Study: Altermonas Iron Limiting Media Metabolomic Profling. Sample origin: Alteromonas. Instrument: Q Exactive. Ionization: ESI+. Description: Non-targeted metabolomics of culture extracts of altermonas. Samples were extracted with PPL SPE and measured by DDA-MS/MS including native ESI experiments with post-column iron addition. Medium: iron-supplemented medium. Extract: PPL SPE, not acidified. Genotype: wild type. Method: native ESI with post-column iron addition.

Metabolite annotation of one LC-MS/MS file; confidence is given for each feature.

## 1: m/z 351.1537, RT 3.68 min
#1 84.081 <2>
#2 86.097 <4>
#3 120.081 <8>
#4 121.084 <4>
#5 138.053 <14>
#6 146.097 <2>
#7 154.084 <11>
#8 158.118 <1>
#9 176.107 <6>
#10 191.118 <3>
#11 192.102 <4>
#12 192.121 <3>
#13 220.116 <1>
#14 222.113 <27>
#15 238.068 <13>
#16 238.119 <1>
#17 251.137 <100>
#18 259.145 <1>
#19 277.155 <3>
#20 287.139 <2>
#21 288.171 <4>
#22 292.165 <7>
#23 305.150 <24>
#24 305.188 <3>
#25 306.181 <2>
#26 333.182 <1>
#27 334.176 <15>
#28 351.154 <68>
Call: C15H24N2NaO6+; most likely C15H24N2O6 as [M+Na]+. No structure assigned. (p = 0.93).
Assigned peaks: 351.154: precursor; 251.137: C11H20N2NaO3+; 238.068: C9H13NNaO5+; 222.113: C12H16NO3+; 176.107: C11H14NO+; 154.084: C6H13NNaO2+; 138.053: C5H9NNaO2+; 120.081: C8H10N+

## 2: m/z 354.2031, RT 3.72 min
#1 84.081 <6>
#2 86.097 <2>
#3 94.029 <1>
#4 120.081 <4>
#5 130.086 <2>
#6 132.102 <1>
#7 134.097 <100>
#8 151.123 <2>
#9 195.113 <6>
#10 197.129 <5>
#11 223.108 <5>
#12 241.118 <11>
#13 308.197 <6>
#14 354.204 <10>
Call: Formula C17H27N3O5 ([M+H]+), rings plus double bonds: 6. No structure assigned.
Assigned peaks: 354.204: precursor; 308.197: C16H26N3O3+ loss of CH2O2; 241.118: C11H17N2O4+; 223.108: C11H15N2O3+; 197.129: C10H17N2O2+; 195.113: C10H15N2O2+; 134.097: C9H12N+; 120.081: C8H10N+; 84.081: C5H10N+

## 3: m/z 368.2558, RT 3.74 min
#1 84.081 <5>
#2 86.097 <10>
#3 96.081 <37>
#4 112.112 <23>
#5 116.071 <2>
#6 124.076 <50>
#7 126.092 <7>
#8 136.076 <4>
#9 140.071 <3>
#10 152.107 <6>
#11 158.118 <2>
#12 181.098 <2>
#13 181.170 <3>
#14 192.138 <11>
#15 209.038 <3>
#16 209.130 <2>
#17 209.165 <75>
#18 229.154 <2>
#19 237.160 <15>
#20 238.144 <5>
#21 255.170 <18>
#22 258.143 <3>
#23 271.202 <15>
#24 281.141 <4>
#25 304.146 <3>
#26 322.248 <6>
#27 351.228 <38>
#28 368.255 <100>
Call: Ion formula probably C19H34N3O4+. (p = 0.80).
Assigned peaks: 368.255: precursor; 351.228: C19H31N2O4+ loss of NH3; 322.248: C18H32N3O2+ loss of CH2O2; 271.202: C14H27N2O3+ loss of C5H7NO; 255.170: C13H23N2O3+; 238.144: C13H20NO3+; 237.160: C13H21N2O2+; 209.165: C12H21N2O+; 192.138: C12H18NO+; 152.107: C9H14NO+; 140.071: C7H10NO2+; 136.076: C8H10NO+; 126.092: C7H12NO+; 124.076: C7H10NO+; 112.112: C7H14N+; 96.081: C6H10N+; 86.097: C5H12N+; 84.081: C5H10N+

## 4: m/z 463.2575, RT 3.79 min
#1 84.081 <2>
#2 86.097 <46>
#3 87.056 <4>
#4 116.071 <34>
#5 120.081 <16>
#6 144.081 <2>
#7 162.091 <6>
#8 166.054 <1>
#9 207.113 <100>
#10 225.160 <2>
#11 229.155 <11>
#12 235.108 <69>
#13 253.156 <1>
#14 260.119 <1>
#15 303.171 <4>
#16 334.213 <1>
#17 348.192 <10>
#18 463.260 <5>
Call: C23H35N4O6+; most likely C23H34N4O6 as [M+H]+. No structure assigned. Likely class: Polypeptides. (p = 1.00).
Assigned peaks: 463.260: precursor; 348.192: C18H26N3O4+; 235.108: C12H15N2O3+; 229.155: C11H21N2O3+; 207.113: C11H15N2O2+; 162.091: C10H12NO+; 120.081: C8H10N+; 116.071: C5H10NO2+; 87.056: C3H7N2O+; 86.097: C5H12N+
Candidates for C23H34N4O6 [M+H]+, with the chance of each: CCC(C)C(NC(=O)C(Cc1ccccc1)NC(=O)C(N)CO)C(=O)N1CCCC1C(=O)O (in silico) (0.07); CC(C)CC(NC(=O)C(Cc1ccccc1)NC(=O)C(N)CO)C(=O)N1CCCC1C(=O)O (in silico) (0.07); something else (0.86)

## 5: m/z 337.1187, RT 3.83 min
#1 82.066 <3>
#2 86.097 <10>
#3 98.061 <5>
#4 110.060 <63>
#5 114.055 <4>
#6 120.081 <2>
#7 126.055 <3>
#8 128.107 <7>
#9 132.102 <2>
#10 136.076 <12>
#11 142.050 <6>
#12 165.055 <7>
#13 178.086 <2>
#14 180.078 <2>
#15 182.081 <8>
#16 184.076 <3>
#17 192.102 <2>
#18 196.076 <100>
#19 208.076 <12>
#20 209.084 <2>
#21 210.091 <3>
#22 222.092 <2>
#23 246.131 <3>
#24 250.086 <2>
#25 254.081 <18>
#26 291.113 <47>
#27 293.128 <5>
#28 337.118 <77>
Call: C19H17N2O4+; most likely C19H16N2O4 as [M+H]+. No structure assigned. (p = 0.75).
Assigned peaks: 337.118: precursor; 293.128: C18H17N2O2+ loss of CO2; 291.113: C18H15N2O2+ loss of CH2O2; 254.081: C15H12NO3+ loss of C4H5NO; 208.076: C14H10NO+; 196.076: C13H10NO+; 182.081: C9H12NO3+; 165.055: C9H9O3+; 142.050: C6H8NO3+; 136.076: C8H10NO+; 114.055: C5H8NO2+; 110.060: C6H8NO+; 98.061: C5H8NO+

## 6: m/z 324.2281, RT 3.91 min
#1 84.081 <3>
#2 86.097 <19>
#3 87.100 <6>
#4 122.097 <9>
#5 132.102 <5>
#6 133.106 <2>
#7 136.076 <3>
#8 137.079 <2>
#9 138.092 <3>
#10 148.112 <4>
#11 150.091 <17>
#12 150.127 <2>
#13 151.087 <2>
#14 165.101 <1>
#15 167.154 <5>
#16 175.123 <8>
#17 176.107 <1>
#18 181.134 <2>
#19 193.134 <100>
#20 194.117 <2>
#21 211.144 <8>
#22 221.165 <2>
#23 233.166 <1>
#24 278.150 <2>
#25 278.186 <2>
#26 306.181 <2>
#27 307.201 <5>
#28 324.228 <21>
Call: Ion formula probably C17H30N3O3+. (p = 0.77).
Assigned peaks: 324.228: precursor; 307.201: C17H27N2O3+ loss of NH3; 211.144: C11H19N2O2+; 193.134: C11H17N2O+; 175.123: C11H15N2+; 167.154: C10H19N2+; 150.091: C9H12NO+; 148.112: C10H14N+; 132.102: C6H14NO2+; 122.097: C8H12N+; 86.097: C5H12N+

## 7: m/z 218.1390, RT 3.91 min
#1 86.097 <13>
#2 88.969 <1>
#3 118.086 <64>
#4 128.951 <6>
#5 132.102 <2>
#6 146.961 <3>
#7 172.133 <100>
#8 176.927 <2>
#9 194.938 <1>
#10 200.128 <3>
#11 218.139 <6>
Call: Ion formula C10H20NO4+; adduct and structure open. Likely class: Carboxylic acids and derivatives. (p = 1.00).
Assigned peaks: 218.139: precursor; 172.133: C9H18NO2+ loss of CH2O2; 118.086: C5H12NO2+; 86.097: C5H12N+

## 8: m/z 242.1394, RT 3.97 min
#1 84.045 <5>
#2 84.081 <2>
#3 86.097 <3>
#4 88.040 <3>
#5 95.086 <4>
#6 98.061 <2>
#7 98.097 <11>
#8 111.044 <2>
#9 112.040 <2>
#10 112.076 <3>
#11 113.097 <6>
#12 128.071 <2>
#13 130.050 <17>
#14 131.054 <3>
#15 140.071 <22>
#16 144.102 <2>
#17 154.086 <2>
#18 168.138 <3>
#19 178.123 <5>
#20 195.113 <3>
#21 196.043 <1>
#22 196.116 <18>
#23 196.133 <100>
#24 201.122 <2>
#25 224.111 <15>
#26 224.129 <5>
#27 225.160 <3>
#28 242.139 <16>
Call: Ion formula probably C12H20NO4+. Another ion of the same compound would help confirm this. (p = 0.54).
Assigned peaks: 242.139: precursor; 224.129: C12H18NO3+ loss of H2O; 196.133: C11H18NO2+ loss of CH2O2; 178.123: C11H16NO+ loss of CH2O2 + H2O; 140.071: C7H10NO2+; 130.050: C5H8NO3+; 113.097: C7H13O+; 98.097: C6H12N+; 95.086: C7H11+; 84.045: C4H6NO+

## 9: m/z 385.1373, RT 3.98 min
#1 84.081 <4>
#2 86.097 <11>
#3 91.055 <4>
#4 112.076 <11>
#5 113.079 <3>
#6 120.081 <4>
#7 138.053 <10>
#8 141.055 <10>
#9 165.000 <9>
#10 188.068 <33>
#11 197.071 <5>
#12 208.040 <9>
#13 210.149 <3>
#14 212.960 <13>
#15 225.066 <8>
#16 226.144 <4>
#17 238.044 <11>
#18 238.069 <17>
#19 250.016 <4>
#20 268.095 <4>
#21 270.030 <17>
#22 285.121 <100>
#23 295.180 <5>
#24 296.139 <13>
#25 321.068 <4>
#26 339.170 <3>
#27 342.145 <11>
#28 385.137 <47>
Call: C18H22N2NaO6+; most likely C18H22N2O6 as [M+Na]+. No structure assigned. Likely class: Carboxylic acids and derivatives. Another ion of the same compound would help confirm this. (p = 0.90).
Assigned peaks: 385.137: precursor; 296.139: C17H21NaO3+•; 285.121: C14H18N2NaO3+; 238.069: C9H13NNaO5+; 238.044: C9H11NaO6+•; 225.066: C13H9N2O2+; 197.071: C12H9N2O+; 188.068: C9H11NNaO2+; 141.055: C7H9O3+; 138.053: C5H9NNaO2+; 112.076: C6H10NO+; 91.055: C7H7+; 86.097: C5H12N+; 84.081: C5H10N+

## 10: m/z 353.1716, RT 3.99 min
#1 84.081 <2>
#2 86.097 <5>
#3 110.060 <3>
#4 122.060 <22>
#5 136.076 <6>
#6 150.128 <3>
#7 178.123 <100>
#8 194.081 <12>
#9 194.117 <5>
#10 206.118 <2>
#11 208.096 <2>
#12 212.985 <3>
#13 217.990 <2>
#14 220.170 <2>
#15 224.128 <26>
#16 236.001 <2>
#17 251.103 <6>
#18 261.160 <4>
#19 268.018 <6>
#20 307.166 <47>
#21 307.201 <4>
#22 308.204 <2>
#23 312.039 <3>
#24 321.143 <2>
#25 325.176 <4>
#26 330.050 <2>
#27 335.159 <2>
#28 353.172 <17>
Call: Ion formula C17H25N2O6+; adduct and structure open. Likely class: Carboxylic acids and derivatives. (p = 0.99).
Assigned peaks: 353.172: precursor; 307.166: C16H23N2O4+ loss of CH2O2; 251.103: C12H15N2O4+; 224.128: C12H18NO3+; 194.117: C11H16NO2+; 194.081: C10H12NO3+; 178.123: C11H16NO+; 136.076: C8H10NO+; 122.060: C7H8NO+; 86.097: C5H12N+

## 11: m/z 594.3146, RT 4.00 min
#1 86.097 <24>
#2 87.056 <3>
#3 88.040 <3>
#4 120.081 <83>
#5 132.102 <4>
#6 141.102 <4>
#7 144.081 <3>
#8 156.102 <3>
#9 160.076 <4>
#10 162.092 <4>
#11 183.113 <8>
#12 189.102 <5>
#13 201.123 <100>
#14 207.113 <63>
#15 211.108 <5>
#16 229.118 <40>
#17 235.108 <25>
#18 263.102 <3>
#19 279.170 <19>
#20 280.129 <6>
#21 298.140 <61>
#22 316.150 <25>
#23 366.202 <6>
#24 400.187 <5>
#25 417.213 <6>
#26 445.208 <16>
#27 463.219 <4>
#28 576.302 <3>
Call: C28H44N5O9+; most likely C28H43N5O9 as [M+H]+. No structure assigned. Likely class: Polypeptides. (p = 0.97).
Assigned peaks: 445.208: C22H29N4O6+; 400.187: C21H26N3O5+; 366.202: C18H28N3O5+; 316.150: C13H22N3O6+; 298.140: C13H20N3O5+; 280.129: C13H18N3O4+; 279.170: C15H23N2O3+; 235.108: C12H15N2O3+; 229.118: C10H17N2O4+; 211.108: C10H15N2O3+; 207.113: C11H15N2O2+; 201.123: C9H17N2O3+; 189.102: C11H13N2O+; 183.113: C9H15N2O2+; 162.092: C10H12NO+; 141.102: C7H13N2O+; 132.102: C6H14NO2+; 120.081: C8H10N+; 86.097: C5H12N+

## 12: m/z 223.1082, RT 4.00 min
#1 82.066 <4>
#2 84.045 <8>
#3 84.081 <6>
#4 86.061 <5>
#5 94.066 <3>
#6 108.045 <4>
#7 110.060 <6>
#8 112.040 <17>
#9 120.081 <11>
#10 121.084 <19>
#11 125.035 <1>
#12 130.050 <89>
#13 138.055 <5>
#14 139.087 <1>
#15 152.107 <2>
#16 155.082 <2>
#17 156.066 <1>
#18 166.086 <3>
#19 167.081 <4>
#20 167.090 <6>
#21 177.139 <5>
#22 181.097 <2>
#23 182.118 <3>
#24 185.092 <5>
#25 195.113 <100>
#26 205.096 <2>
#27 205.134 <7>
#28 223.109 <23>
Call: Ion formula C11H15N2O3+; adduct and structure open. (p = 0.97).
Assigned peaks: 223.109: precursor; 195.113: C10H15N2O2+ loss of CO; 185.092: C8H13N2O3+ loss of C3H2; 138.055: C7H8NO2+ loss of C4H7NO; 130.050: C5H8NO3+ loss of C6H7N; 120.081: C8H10N+; 112.040: C5H6NO2+; 110.060: C6H8NO+; 86.061: C4H8NO+; 84.081: C5H10N+; 84.045: C4H6NO+

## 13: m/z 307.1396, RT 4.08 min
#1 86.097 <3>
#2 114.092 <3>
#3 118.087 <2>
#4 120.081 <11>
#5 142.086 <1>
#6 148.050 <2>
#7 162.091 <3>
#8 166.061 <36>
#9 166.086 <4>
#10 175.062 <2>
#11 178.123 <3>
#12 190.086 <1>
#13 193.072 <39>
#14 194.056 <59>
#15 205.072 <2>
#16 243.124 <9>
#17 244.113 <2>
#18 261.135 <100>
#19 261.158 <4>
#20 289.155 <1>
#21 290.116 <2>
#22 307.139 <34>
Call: C14H19N4O4+; most likely C14H18N4O4 as [M+H]+. No structure assigned. Likely class: Carboxylic acids and derivatives. (p = 0.96).
Assigned peaks: 307.139: precursor; 261.135: C13H17N4O2+ loss of CH2O2; 243.124: C13H15N4O+ loss of CH2O2 + H2O; 194.056: C8H8N3O3+; 193.072: C8H9N4O2+; 166.061: C7H8N3O2+; 120.081: C8H10N+
Candidates for C14H18N4O4 [M+H]+, with the chance of each: CCC(C)C(NC(=O)c1cc(C)c2c(=O)[nH][nH]c2n1)C(=O)O (in silico) (0.14); something else (0.86)

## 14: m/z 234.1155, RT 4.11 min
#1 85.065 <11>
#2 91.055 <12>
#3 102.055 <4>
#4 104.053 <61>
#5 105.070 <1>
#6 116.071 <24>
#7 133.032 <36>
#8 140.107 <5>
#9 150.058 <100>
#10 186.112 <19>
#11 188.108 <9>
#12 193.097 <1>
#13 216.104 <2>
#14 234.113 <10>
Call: C10H20NO3S+; most likely C10H19NO3S as [M+H]+. No structure assigned. Likely class: Carboxylic acids and derivatives. (p = 0.99).
Assigned peaks: 186.112: C9H16NO3+ loss of CH4S; 150.058: C5H12NO2S+ loss of C5H8O; 140.107: C8H14NO+ loss of C2H6O2S; 133.032: C5H9O2S+; 116.071: C5H10NO2+; 104.053: C4H10NS+; 91.055: C7H7+; 85.065: C5H9O+

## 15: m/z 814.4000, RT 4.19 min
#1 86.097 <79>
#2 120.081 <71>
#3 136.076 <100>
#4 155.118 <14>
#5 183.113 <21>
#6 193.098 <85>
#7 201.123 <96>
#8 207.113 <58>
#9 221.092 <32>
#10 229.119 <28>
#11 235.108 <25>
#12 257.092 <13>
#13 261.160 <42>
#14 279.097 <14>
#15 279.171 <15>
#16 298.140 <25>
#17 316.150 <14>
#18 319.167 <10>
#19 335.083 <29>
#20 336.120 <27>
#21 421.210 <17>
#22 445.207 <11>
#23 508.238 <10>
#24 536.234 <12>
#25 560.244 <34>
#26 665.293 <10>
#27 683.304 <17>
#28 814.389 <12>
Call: C39H56N7O12+; most likely C39H55N7O12 as [M+H]+. No structure assigned. Likely class: Carboxylic acids and derivatives. (p = 0.92).
Assigned peaks: 814.389: precursor; 665.293: C33H41N6O9+; 316.150: C13H22N3O6+; 298.140: C13H20N3O5+; 279.171: C15H23N2O3+; 279.097: C13H15N2O5+; 261.160: C15H21N2O2+; 257.092: C14H13N2O3+; 235.108: C12H15N2O3+; 221.092: C11H13N2O3+; 207.113: C11H15N2O2+; 201.123: C9H17N2O3+; 193.098: C10H13N2O2+; 183.113: C9H15N2O2+; 155.118: C8H15N2O+; 136.076: C8H10NO+; 120.081: C8H10N+; 86.097: C5H12N+

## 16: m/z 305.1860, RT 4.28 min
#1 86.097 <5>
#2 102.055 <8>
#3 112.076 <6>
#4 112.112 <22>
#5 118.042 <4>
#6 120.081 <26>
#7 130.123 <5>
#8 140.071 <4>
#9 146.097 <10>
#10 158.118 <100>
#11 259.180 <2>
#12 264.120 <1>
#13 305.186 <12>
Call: Ion formula C17H25N2O3+; adduct and structure open. Likely class: Carboxylic acids and derivatives. (p = 0.99).
Assigned peaks: 305.186: precursor; 158.118: C8H16NO2+; 146.097: C10H12N+; 140.071: C7H10NO2+; 130.123: C7H16NO+; 120.081: C8H10N+; 112.112: C7H14N+; 112.076: C6H10NO+; 102.055: C4H8NO2+; 86.097: C5H12N+
Candidates for C17H24N2O3 [M+H]+, with the chance of each: CC(C)CC(NC(C)C(=O)N1CCc2ccccc21)C(=O)O (in silico) (0.07); Ethylaminobenzylmethylcarbonyl group, CCCCC(C(=O)O)N1CCNC(Cc2ccccc2)C1=O (0.07); something else (0.86)

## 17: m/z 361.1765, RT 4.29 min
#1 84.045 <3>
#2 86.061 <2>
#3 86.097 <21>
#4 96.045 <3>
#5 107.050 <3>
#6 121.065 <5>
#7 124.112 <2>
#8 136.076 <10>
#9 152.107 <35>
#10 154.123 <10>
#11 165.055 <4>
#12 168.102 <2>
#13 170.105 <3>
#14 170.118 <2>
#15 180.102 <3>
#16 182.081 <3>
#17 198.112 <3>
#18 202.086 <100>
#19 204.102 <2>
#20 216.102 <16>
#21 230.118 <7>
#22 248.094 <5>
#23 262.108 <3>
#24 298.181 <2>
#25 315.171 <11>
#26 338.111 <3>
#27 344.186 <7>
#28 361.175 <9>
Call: C19H25N2O5+; most likely C19H24N2O5 as [M+H]+. No structure assigned. (p = 0.79).
Assigned peaks: 361.175: precursor; 315.171: C18H23N2O3+ loss of CH2O2; 230.118: C14H16NO2+; 216.102: C13H14NO2+; 202.086: C12H12NO2+; 165.055: C9H9O3+; 154.123: C9H16NO+; 152.107: C9H14NO+; 136.076: C8H10NO+; 121.065: C8H9O+; 86.097: C5H12N+

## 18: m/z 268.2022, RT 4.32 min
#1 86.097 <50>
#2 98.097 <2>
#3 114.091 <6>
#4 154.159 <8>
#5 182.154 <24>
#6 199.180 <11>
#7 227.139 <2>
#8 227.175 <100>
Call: Ion formula C14H26N3O2+; adduct and structure open. Another ion of the same compound would help confirm this. (p = 0.98).
Assigned peaks: 227.175: C12H23N2O2+ loss of C2H3N; 199.180: C11H23N2O+ loss of C3H3NO; 182.154: C11H20NO+ loss of C3H6N2O; 154.159: C10H20N+; 114.091: C6H12NO+; 86.097: C5H12N+

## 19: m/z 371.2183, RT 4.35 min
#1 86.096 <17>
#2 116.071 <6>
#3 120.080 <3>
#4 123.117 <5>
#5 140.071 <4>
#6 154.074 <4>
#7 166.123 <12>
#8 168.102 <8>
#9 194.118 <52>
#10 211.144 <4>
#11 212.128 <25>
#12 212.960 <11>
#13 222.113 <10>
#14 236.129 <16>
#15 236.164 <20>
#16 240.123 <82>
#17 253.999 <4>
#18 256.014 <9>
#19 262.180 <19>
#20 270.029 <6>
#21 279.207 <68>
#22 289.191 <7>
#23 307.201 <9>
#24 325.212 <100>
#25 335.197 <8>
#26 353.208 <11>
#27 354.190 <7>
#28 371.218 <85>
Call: C18H31N2O6+; most likely C18H30N2O6 as [M+H]+. No structure assigned. Likely class: Carboxylic acids and derivatives. (p = 0.96).
Assigned peaks: 371.218: precursor; 354.190: C18H28NO6+ loss of NH3; 353.208: C18H29N2O5+ loss of H2O; 335.197: C18H27N2O4+ loss of 2 H2O; 325.212: C17H29N2O4+ loss of CH2O2; 307.201: C17H27N2O3+ loss of CH2O2 + H2O; 289.191: C17H25N2O2+ loss of CH6O4; 279.207: C16H27N2O2+ loss of C2H4O4; 262.180: C16H24NO2+; 240.123: C12H18NO4+; 236.164: C14H22NO2+; 236.129: C13H18NO3+; 222.113: C12H16NO3+; 212.128: C11H18NO3+; 211.144: C11H19N2O2+; 194.118: C11H16NO2+; 168.102: C9H14NO2+; 166.123: C10H16NO+; 123.117: C9H15+; 116.071: C5H10NO2+; 86.096: C5H12N+

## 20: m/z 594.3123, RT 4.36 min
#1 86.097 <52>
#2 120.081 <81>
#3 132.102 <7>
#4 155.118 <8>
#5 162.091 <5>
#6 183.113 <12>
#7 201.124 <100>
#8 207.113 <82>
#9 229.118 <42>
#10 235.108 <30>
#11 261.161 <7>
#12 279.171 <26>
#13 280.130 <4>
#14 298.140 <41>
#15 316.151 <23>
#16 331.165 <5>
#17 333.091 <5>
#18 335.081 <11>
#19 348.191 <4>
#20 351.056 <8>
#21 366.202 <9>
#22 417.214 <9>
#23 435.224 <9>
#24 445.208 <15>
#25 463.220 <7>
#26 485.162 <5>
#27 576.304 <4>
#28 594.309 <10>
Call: C28H44N5O9+; most likely C28H43N5O9 as [M+H]+. No structure assigned. Likely class: Polypeptides. (p = 0.97).
Assigned peaks: 594.309: precursor; 576.304: C28H42N5O8+ loss of H2O; 463.220: C22H31N4O7+; 445.208: C22H29N4O6+; 435.224: C21H31N4O6+; 366.202: C18H28N3O5+; 351.056: C13H11N4O8+; 348.191: C18H26N3O4+; 331.165: C18H23N2O4+; 316.151: C13H22N3O6+; 298.140: C13H20N3O5+; 280.130: C13H18N3O4+; 279.171: C15H23N2O3+; 261.161: C15H21N2O2+; 235.108: C12H15N2O3+; 229.118: C10H17N2O4+; 207.113: C11H15N2O2+; 201.124: C9H17N2O3+; 183.113: C9H15N2O2+; 162.091: C10H12NO+; 155.118: C8H15N2O+; 132.102: C6H14NO2+; 120.081: C8H10N+; 86.097: C5H12N+

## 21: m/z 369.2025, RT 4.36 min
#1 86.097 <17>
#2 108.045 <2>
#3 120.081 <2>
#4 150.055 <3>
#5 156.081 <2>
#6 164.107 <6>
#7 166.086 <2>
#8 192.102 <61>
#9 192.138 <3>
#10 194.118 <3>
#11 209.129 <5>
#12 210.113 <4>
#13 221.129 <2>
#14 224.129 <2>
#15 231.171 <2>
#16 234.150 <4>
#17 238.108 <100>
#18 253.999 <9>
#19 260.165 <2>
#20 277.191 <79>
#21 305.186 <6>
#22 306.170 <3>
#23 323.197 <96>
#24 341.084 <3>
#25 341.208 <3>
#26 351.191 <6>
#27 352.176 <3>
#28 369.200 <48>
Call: C18H29N2O6+; most likely C18H28N2O6 as [M+H]+. No structure assigned. Likely class: Carboxylic acids and derivatives. (p = 1.00).
Assigned peaks: 369.200: precursor; 351.191: C18H27N2O5+ loss of H2O; 323.197: C17H27N2O4+ loss of CH2O2; 305.186: C17H25N2O3+ loss of CH2O2 + H2O; 277.191: C16H25N2O2+ loss of C2H4O4; 238.108: C12H16NO4+; 209.129: C11H17N2O2+; 192.102: C11H14NO2+; 164.107: C10H14NO+; 86.097: C5H12N+

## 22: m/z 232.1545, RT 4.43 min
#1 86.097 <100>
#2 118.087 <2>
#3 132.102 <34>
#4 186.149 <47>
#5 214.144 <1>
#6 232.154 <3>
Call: Ion formula C11H22NO4+; adduct and structure open. Likely class: Carboxylic acids and derivatives. (p = 1.00).
Assigned peaks: 232.154: precursor; 186.149: C10H20NO2+ loss of CH2O2; 132.102: C6H14NO2+; 86.097: C5H12N+
